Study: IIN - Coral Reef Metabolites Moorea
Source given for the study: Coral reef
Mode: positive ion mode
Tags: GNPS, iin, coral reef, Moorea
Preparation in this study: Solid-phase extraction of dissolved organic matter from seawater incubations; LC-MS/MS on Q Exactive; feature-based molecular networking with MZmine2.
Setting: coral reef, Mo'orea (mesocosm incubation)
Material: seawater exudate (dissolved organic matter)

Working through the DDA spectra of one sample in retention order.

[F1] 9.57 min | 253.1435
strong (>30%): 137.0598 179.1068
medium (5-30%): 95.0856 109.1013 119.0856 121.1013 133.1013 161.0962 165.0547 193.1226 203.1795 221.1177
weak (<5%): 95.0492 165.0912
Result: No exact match. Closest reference: Methyl jasmonate, CCC=CCC1C(=O)CCC1CC(=O)OC ([M+H]+ 225.1485), shifted by +27.9949 (+CO). So [M+H]+ of C14H20O4. The scaffold is a hypothesis.
Fragment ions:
221.1177 = C13H17O3+ (CH4O lost)
193.1226 = C12H17O2+ (C2H4O2 lost)
179.1068 = C11H15O2+ (C3H6O2 lost)
165.0912 = C10H13O2+ (C4H8O2 lost)
165.0547 = C9H9O3+ (C5H12O lost)
161.0962 = C11H13O+ (C3H8O3 lost)
137.0598 = C8H9O2+
133.1013 = C10H13+
121.1013 = C9H13+
119.0856 = C9H11+
109.1013 = C8H13+
95.0856 = C7H11+
95.0492 = C6H7O+

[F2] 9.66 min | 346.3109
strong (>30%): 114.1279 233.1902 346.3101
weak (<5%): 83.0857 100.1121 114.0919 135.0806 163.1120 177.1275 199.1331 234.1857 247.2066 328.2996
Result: C23H40NO+; most likely C23H39NO as [M+H]+. No structure assigned. (p = 0.74).
Fragment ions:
346.3101 = precursor
328.2996 = C23H38N+ (H2O lost)
233.1902 = C16H25O+
177.1275 = C12H17O+
163.1120 = C11H15O+
135.0806 = C9H11O+
114.1279 = C7H16N+

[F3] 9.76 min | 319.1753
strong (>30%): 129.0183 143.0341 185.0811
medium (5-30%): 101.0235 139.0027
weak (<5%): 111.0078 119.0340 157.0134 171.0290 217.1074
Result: C15H27O7+; most likely C15H26O7 as [M+H]+. No structure assigned. Class: Carboxylic acids and derivatives. (p = 1.00).
Possible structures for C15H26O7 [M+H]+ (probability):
CCCCOC(=O)CC(O)(CC(=O)OCCCC)C(=O)OC (in silico) 12%
CCCCOC(=O)CC(O)(CC(=O)OC)C(=O)OCCCC (in silico) 7%
CCCCOC(CC(=O)OC)(CC(=O)OCCC)C(=O)OC 3%
not listed 78%
Fragment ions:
185.0811 = C9H13O4+
143.0341 = C6H7O4+
129.0183 = C5H5O4+
101.0235 = C4H5O3+

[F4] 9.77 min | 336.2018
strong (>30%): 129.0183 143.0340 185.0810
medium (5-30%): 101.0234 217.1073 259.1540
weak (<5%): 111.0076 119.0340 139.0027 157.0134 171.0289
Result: C15H30NO7+; most likely C15H26O7 as [M+NH4]+. No structure assigned. Class: Carboxylic acids and derivatives. (p = 1.00).
Possible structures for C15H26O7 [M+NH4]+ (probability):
CCCCOC(=O)CC(O)(CC(=O)OCCCC)C(=O)OC (in silico) 8%
CCCCOC(=O)CC(O)(CC(=O)OC)C(=O)OCCCC (in silico) 4%
not listed 88%
Fragment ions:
259.1540 = C13H23O5+ (C2H7NO2 lost)
217.1073 = C10H17O5+
143.0340 = C6H7O4+
129.0183 = C5H5O4+
101.0234 = C4H5O3+

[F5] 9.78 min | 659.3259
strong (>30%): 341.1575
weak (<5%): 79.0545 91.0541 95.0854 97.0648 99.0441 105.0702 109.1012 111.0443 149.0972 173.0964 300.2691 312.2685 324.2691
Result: C30H52NaO14+; most likely C15H26O7 as [2M+Na]+. No structure assigned. Class: Carboxylic acids and derivatives. This ion alone may not settle the call. (p = 0.93).
Fragment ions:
341.1575 = C15H26NaO7+
105.0702 = C8H9+
79.0545 = C6H7+
